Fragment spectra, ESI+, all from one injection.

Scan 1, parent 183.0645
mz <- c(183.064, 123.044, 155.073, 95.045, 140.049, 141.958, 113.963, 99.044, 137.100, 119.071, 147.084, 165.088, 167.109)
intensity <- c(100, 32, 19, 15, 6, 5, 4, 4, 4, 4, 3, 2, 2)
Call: [M+H]+ of Syringaldehyde (C9H10O4); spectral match. COc1cc(C=O)cc(OC)c1O. Observed at 2.6 min.
Peak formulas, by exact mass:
123.044 = C7H7O2+ (C2H4O2 lost)
183.064 = C9H11O4+ (precursor)

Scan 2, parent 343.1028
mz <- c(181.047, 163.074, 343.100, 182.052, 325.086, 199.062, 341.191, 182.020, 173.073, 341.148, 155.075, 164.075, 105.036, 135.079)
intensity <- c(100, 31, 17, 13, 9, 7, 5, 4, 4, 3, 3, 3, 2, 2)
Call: Composition C15H19O9+; not identified further. Observed at 2.9 min.
Peak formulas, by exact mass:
163.074 = C10H11O2+
181.047 = C9H9O4+
199.062 = C9H11O5+
343.100 = C15H19O9+ (precursor)

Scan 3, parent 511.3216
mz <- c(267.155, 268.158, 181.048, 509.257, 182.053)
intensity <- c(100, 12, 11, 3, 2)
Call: Composition C26H48NaO8+; not identified further. Observed at 3.0 min.
Peak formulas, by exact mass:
267.155 = C13H24NaO4+

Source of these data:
Source given for the study: environmental samples
Instrument: maXis
This injection: setting: semi-arid steppe facility; treatment: cadaver decomposition; method: reverse phase C18, positive ESI, maXis II; material: soil swab near human cadaver
Project: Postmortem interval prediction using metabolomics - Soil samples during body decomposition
